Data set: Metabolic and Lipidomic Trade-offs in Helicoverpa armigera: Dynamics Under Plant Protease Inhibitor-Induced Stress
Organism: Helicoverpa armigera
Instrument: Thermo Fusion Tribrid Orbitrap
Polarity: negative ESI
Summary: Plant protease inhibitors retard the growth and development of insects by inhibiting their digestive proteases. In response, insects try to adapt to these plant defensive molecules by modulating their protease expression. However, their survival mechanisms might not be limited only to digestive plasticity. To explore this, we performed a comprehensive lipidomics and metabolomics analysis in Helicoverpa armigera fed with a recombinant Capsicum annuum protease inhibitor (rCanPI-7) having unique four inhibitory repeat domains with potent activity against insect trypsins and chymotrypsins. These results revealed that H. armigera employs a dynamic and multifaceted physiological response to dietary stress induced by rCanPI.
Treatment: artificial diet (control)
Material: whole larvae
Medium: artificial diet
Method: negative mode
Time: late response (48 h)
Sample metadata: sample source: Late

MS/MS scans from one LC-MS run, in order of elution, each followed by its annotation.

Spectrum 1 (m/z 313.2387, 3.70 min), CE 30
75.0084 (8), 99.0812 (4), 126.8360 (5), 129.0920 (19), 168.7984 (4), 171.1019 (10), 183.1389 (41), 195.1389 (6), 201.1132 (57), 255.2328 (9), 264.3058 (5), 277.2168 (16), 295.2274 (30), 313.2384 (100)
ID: Likely formula C18H34O4 ([M-H]-, ion C18H33O4-).
Fragment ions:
  m/z 75.0084 C2H3O3-
  m/z 99.0812 C6H11O-
  m/z 129.0920 C7H13O2-
  m/z 171.1019 C9H15O3-
  m/z 183.1389 C11H19O2-
  m/z 195.1389 C12H19O2-
  m/z 201.1132 C10H17O4-
  m/z 255.2328 C16H31O2-
  m/z 277.2168 C18H29O2-
  m/z 295.2274 C18H31O3-
  m/z 313.2384 C18H33O4- precursor

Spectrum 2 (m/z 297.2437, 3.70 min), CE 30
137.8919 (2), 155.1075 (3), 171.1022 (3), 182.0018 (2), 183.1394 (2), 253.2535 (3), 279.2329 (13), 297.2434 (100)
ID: Composition C18H33O3-; not identified further.
Fragment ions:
  m/z 155.1075 C9H15O2-
  m/z 171.1022 C9H15O3-
  m/z 183.1394 C11H19O2-
  m/z 253.2535 C17H33O-
  m/z 279.2329 C18H31O2-
  m/z 297.2434 C18H33O3- precursor

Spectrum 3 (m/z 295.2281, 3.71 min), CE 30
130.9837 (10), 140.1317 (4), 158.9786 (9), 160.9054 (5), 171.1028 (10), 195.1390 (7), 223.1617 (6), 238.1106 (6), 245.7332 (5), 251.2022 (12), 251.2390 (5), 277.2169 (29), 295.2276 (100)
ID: Composition C18H31O3-; not identified further.
Fragment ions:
  m/z 171.1028 C9H15O3-
  m/z 195.1390 C12H19O2-
  m/z 251.2022 C16H27O2-
  m/z 251.2390 C17H31O-
  m/z 277.2169 C18H29O2-
  m/z 295.2276 C18H31O3- precursor

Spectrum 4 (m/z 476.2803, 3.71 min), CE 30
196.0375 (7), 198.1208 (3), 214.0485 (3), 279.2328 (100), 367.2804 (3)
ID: LPE 18:2, C23H44NO7P, [M-H]-; lysophosphatidylethanolamine by its class-specific fragments.
Fragment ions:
  m/z 196.0375 C5H11NO5P-
  m/z 279.2328 C18H31O2-

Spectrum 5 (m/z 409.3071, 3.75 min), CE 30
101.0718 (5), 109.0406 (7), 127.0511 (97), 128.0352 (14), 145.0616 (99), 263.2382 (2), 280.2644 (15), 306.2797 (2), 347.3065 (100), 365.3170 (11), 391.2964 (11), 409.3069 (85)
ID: Composition C23H41N2O4-; not identified further.
Fragment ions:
  m/z 101.0718 C4H9N2O-
  m/z 109.0406 C5H5N2O-
  m/z 127.0511 C5H7N2O2-
  m/z 128.0352 C5H6NO3-
  m/z 145.0616 C5H9N2O3-
  m/z 280.2644 C18H34NO-
  m/z 347.3065 C22H39N2O-
  m/z 365.3170 C22H41N2O2-
  m/z 391.2964 C23H39N2O3-
  m/z 409.3069 C23H41N2O4- precursor

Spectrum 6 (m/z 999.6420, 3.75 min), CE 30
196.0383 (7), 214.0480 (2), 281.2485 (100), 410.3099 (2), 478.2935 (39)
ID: Unassigned.

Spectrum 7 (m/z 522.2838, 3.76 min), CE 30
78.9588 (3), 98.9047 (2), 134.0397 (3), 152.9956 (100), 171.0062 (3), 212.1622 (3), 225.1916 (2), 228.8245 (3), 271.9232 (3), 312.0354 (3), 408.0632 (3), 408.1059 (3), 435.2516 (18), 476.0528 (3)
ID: Composition C24H45NO9P-; not identified further.
Fragment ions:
  m/z 152.9956 C3H6O5P-
  m/z 435.2516 C21H40O7P-

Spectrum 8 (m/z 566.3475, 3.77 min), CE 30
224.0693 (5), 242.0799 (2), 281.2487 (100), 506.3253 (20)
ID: Likely formula C26H52NO7P ([M+HCOO]-, ion C27H53NO9P-).
Fragment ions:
  m/z 224.0693 C7H15NO5P-
  m/z 281.2487 C18H33O2-
  m/z 506.3253 C25H49NO7P-

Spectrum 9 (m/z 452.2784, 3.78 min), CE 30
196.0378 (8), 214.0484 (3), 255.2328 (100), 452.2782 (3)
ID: Fragments are those of a lysophosphatidylethanolamine. Mass fits LPE 16:0, C21H44NO7P, as [M-H]-.
Fragment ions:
  m/z 196.0378 C5H11NO5P-
  m/z 255.2328 C16H31O2-
  m/z 452.2782 C21H43NO7P- precursor

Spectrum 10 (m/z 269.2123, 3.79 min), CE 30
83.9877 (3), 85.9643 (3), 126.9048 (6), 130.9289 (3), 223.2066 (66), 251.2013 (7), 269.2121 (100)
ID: Composition C16H29O3-; not identified further.
Fragment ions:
  m/z 223.2066 C15H27O-
  m/z 251.2013 C16H27O2-
  m/z 269.2121 C16H29O3- precursor

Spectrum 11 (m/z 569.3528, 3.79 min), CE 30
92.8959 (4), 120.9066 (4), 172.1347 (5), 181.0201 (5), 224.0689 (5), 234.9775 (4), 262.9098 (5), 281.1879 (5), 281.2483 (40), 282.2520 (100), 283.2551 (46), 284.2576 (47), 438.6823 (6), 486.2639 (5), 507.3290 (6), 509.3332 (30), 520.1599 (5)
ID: Unknown.

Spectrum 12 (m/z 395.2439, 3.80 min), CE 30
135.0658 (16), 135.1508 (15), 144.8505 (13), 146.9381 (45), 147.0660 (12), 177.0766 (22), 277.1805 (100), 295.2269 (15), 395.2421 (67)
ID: Likely formula C22H36O6 ([M-H]-, ion C22H35O6-).
Chance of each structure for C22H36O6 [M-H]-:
  CC(C)(C)c1cc(CCC(=O)OCC(CO)(CO)CO)cc(C(C)(C)C)c1O 0.48
  CCCCc1cc(CCC(=O)OCC(CO)(CO)CO)cc(CCCC)c1O 0.04
  none of these 0.48
Fragment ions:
  m/z 135.0658 C5H11O4-
  m/z 147.0660 C6H11O4-
  m/z 177.0766 C7H13O5-
  m/z 277.1805 C17H25O3-
  m/z 295.2269 C18H31O3-
  m/z 395.2421 C22H35O6- precursor

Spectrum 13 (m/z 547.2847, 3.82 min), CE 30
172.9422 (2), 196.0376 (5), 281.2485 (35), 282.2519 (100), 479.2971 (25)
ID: Unknown.

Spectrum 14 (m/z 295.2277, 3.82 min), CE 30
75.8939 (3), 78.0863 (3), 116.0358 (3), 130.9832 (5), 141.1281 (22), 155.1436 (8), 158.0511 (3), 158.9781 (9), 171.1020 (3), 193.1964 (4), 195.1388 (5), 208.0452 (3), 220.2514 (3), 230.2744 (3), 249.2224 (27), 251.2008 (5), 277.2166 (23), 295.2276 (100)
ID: Composition C18H31O3-; not identified further. Class: Fatty Acyls.
Fragment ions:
  m/z 141.1281 C9H17O-
  m/z 155.1436 C10H19O-
  m/z 171.1020 C9H15O3-
  m/z 193.1964 C14H25-
  m/z 195.1388 C12H19O2-
  m/z 249.2224 C17H29O-
  m/z 251.2008 C16H27O2-
  m/z 277.2166 C18H29O2-
  m/z 295.2276 C18H31O3- precursor

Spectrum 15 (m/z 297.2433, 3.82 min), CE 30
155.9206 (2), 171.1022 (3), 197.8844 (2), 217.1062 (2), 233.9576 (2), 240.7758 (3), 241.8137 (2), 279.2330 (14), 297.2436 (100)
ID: Composition C18H33O3-; not identified further.
Fragment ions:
  m/z 171.1022 C9H15O3-
  m/z 279.2330 C18H31O2-
  m/z 297.2436 C18H33O3- precursor

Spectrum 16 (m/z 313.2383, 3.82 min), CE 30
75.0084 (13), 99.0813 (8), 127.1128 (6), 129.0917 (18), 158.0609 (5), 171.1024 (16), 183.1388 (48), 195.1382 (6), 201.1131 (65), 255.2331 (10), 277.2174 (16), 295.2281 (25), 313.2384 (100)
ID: Composition C18H33O4-; not identified further. Class: Fatty Acyls.
Fragment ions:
  m/z 75.0084 C2H3O3-
  m/z 99.0813 C6H11O-
  m/z 127.1128 C8H15O-
  m/z 129.0917 C7H13O2-
  m/z 171.1024 C9H15O3-
  m/z 183.1388 C11H19O2-
  m/z 195.1382 C12H19O2-
  m/z 201.1131 C10H17O4-
  m/z 255.2331 C16H31O2-
  m/z 277.2174 C18H29O2-
  m/z 295.2281 C18H31O3-
  m/z 313.2384 C18H33O4- precursor

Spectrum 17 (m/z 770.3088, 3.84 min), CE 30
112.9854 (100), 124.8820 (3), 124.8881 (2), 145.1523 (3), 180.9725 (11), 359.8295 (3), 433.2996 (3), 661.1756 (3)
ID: Unknown.

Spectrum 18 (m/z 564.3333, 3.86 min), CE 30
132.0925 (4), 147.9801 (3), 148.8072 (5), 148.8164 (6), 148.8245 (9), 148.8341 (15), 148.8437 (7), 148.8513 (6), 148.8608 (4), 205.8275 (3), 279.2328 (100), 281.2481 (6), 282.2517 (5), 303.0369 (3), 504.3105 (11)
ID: Fragments are those of a lysophosphatidylcholine. Mass fits LPC 18:2, C26H50NO7P, as [M+HCOO]-. Double-bond position and branching are not determined.
Fragment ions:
  m/z 279.2328 C18H31O2-
  m/z 281.2481 C18H33O2-
  m/z 504.3105 C25H47NO7P-

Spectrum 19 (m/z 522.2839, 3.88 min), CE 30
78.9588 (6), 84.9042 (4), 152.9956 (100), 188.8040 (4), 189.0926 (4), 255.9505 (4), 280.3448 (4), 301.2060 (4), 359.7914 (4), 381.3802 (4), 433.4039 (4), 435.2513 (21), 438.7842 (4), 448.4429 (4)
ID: Composition C24H45NO9P-; not identified further. Another ion of the same compound would help confirm this.
Fragment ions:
  m/z 78.9588 O3P-
  m/z 152.9956 C3H6O5P-
  m/z 435.2513 C21H40O7P-

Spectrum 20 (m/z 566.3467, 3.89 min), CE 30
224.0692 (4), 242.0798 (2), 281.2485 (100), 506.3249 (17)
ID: Likely formula C26H52NO7P ([M+HCOO]-, ion C27H53NO9P-).
Fragment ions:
  m/z 224.0692 C7H15NO5P-
  m/z 281.2485 C18H33O2-
  m/z 506.3249 C25H49NO7P-

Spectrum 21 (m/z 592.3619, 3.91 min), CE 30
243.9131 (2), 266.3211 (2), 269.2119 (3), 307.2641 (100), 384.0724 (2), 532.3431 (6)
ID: Lipid: LPC 20:2 (C28H54NO7P, [M+HCOO]-).
Fragment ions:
  m/z 307.2641 C20H35O2-
  m/z 532.3431 C27H51NO7P-

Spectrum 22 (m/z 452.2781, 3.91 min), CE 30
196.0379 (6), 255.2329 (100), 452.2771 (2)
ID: [M-H]- of LPE 16:0, C21H44NO7P (rule-based lipid annotation).
Fragment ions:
  m/z 196.0379 C5H11NO5P-
  m/z 255.2329 C16H31O2-
  m/z 452.2771 C21H43NO7P- precursor

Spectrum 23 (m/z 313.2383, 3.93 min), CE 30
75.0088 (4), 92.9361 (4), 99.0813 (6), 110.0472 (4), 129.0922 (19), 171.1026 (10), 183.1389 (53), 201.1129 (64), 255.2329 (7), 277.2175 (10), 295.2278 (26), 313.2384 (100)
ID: Composition C18H33O4-; not identified further.
Fragment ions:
  m/z 75.0088 C2H3O3-
  m/z 99.0813 C6H11O-
  m/z 129.0922 C7H13O2-
  m/z 171.1026 C9H15O3-
  m/z 183.1389 C11H19O2-
  m/z 201.1129 C10H17O4-
  m/z 255.2329 C16H31O2-
  m/z 277.2175 C18H29O2-
  m/z 295.2278 C18H31O3-
  m/z 313.2384 C18H33O4- precursor

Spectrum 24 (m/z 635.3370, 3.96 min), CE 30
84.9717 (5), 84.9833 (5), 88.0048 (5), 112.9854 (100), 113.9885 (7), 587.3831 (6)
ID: No annotation.

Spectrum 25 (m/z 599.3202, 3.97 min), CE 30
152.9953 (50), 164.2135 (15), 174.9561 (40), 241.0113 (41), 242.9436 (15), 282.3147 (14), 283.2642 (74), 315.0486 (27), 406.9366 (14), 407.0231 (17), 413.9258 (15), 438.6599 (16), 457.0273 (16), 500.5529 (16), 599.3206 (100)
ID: Fragments are those of a lysophosphatidylinositol. Mass fits LPI 18:0, C27H53O12P, as [M-H]-.
Fragment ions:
  m/z 152.9953 C3H6O5P-
  m/z 241.0113 C6H10O8P-
  m/z 283.2642 C18H35O2-
  m/z 315.0486 C9H16O10P-
  m/z 599.3206 C27H52O12P- precursor

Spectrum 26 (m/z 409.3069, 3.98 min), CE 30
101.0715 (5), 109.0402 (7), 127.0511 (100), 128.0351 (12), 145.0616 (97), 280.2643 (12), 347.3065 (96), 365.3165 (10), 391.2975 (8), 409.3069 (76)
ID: Composition C23H41N2O4-; not identified further.
Fragment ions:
  m/z 101.0715 C4H9N2O-
  m/z 109.0402 C5H5N2O-
  m/z 127.0511 C5H7N2O2-
  m/z 128.0351 C5H6NO3-
  m/z 145.0616 C5H9N2O3-
  m/z 280.2643 C18H34NO-
  m/z 347.3065 C22H39N2O-
  m/z 365.3165 C22H41N2O2-
  m/z 391.2975 C23H39N2O3-
  m/z 409.3069 C23H41N2O4- precursor

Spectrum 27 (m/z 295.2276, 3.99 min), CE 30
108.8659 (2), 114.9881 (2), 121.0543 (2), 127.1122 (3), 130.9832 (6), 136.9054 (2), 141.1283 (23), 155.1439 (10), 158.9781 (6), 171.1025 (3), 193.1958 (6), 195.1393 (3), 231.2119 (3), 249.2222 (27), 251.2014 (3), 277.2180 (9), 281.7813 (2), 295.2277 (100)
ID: Composition C18H31O3-; not identified further.
Fragment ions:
  m/z 127.1122 C8H15O-
  m/z 141.1283 C9H17O-
  m/z 155.1439 C10H19O-
  m/z 171.1025 C9H15O3-
  m/z 193.1958 C14H25-
  m/z 195.1393 C12H19O2-
  m/z 231.2119 C17H27-
  m/z 249.2222 C17H29O-
  m/z 251.2014 C16H27O2-
  m/z 277.2180 C18H29O2-
  m/z 295.2277 C18H31O3- precursor

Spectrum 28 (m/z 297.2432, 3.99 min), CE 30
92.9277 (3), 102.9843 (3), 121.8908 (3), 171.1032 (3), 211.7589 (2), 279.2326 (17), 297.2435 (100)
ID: Composition C18H33O3-; not identified further. Class: Fatty Acyls.
Fragment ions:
  m/z 171.1032 C9H15O3-
  m/z 279.2326 C18H31O2-
  m/z 297.2435 C18H33O3- precursor

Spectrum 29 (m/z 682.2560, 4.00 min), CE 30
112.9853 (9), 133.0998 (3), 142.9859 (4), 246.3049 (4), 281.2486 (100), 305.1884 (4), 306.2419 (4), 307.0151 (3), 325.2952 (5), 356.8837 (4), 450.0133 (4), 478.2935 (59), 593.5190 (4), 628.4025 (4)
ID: No confident match or formula.
